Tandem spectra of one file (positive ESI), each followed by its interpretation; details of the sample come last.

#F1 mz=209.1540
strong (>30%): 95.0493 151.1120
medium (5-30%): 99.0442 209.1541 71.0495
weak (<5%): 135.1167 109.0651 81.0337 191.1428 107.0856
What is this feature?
The ion is C13H21O2+. Retention 4.0 min.
Peaks:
- 209.1541 precursor
- 151.1120 C10H15O+ (C3H6O lost)
- 135.1167 C10H15+ (C3H6O2 lost)
- 109.0651 C7H9O+
- 99.0442 C5H7O2+
- 95.0493 C6H7O+
- 71.0495 C4H7O+

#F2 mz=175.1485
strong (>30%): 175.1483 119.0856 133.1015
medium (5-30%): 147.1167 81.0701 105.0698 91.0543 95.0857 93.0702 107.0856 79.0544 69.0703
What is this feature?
The ion is C13H19+. Possibly formed in the source. Retention 4.0 min.
Peaks:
- 175.1483 precursor
- 147.1167 C11H15+ (C2H4 lost)
- 133.1015 C10H13+ (C3H6 lost)
- 119.0856 C9H11+ (C4H8 lost)
- 107.0856 C8H11+ (C5H8 lost)
- 105.0698 C8H9+ (C5H10 lost)
- 95.0857 C7H11+ (C6H8 lost)
- 93.0702 C7H9+ (C6H10 lost)
- 91.0543 C7H7+ (C6H12 lost)
- 81.0701 C6H9+ (C7H10 lost)
- 79.0544 C6H7+ (C7H12 lost)
- 69.0703 C5H9+

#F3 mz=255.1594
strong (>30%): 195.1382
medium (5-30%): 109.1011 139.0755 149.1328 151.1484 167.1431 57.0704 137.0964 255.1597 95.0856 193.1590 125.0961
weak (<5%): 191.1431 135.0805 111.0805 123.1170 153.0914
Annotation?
The ion is C14H23O4+. Retention 4.0 min.
Peaks:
- 255.1597 precursor
- 195.1382 C12H19O2+ (C2H4O2 lost)
- 193.1590 C13H21O+ (CH2O3 lost)
- 191.1431 C13H19O+ (CH2O2 + H2O lost)
- 167.1431 C11H19O+ (C3H4O3 lost)
- 151.1484 C11H19+
- 149.1328 C11H17+
- 139.0755 C8H11O2+
- 137.0964 C9H13O+
- 125.0961 C8H13O+
- 109.1011 C8H13+
- 95.0856 C7H11+
- 57.0704 C4H9+

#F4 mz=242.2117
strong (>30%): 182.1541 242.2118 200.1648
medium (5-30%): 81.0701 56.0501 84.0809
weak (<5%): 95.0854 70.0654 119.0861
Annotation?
Ion C14H28NO2+, likely [M+H]+ of C14H27NO2; structure open. Retention 4.0 min.
Peaks:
- 242.2118 precursor
- 200.1648 C11H22NO2+ (C3H6 lost)
- 182.1541 C11H20NO+ (C3H8O lost)
- 95.0854 C7H11+
- 84.0809 C5H10N+
- 81.0701 C6H9+
- 70.0654 C4H8N+
- 56.0501 C3H6N+

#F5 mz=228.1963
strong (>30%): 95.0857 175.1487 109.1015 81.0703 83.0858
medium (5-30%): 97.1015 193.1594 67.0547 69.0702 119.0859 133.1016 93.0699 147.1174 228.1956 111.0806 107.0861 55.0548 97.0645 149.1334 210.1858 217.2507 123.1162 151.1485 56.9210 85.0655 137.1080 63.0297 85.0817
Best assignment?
The ion is C13H26NO2+. Likely class: Fatty Acyls. Retention 4.0 min.
Peaks:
- 228.1956 precursor
- 210.1858 C13H24NO+ (H2O lost)
- 193.1594 C13H21O+ (H2O + NH3 lost)
- 175.1487 C13H19+ (2 H2O + NH3 lost)
- 151.1485 C11H19+ (C2H7NO2 lost)
- 149.1334 C11H17+ (C2H9NO2 lost)
- 147.1174 C11H15+ (C2H11NO2 lost)
- 133.1016 C10H13+ (C3H13NO2 lost)
- 123.1162 C9H15+
- 119.0859 C9H11+
- 111.0806 C7H11O+
- 109.1015 C8H13+
- 107.0861 C8H11+
- 97.1015 C7H13+
- 97.0645 C6H9O+
- 95.0857 C7H11+
- 93.0699 C7H9+
- 85.0655 C5H9O+
- 83.0858 C6H11+
- 81.0703 C6H9+
- 69.0702 C5H9+
- 67.0547 C5H7+
- 55.0548 C4H7+

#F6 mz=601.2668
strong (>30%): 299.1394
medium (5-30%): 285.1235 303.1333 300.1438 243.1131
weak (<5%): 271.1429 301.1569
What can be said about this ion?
The ion is C33H37N4O7+. Retention 4.0 min.
Peaks:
- 299.1394 C17H19N2O3+
- 285.1235 C16H17N2O3+
- 243.1131 C14H15N2O2+

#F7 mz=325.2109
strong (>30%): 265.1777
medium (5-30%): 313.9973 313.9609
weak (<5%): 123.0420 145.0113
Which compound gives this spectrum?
Unknown. Retention 4.1 min.

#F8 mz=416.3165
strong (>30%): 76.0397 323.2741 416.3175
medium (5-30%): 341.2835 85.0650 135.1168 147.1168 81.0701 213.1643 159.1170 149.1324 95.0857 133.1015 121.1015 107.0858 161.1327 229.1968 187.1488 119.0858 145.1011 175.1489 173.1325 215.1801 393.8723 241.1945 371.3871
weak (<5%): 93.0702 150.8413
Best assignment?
The ion is C26H42NO3+. Likely class: Steroids and steroid derivatives. Retention 4.1 min.
Peaks:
- 416.3175 precursor
- 341.2835 C24H37O+ (C2H5NO2 lost)
- 323.2741 C24H35+ (C2H7NO3 lost)
- 241.1945 C18H25+
- 215.1801 C16H23+
- 213.1643 C16H21+
- 187.1488 C14H19+
- 175.1489 C13H19+
- 173.1325 C13H17+
- 161.1327 C12H17+
- 159.1170 C12H15+
- 149.1324 C11H17+
- 147.1168 C11H15+
- 145.1011 C11H13+
- 135.1168 C10H15+
- 133.1015 C10H13+
- 121.1015 C9H13+
- 119.0858 C9H11+
- 107.0858 C8H11+
- 95.0857 C7H11+
- 93.0702 C7H9+
- 85.0650 C5H9O+
- 81.0701 C6H9+
- 76.0397 C2H6NO2+

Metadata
Organism or sample type: Homo sapiens
Acquired on: Q Exactive
Clinical group: osteoarthritis
Material: plasma
Project: 05122022 Osteoarthritis plasma
MassIVE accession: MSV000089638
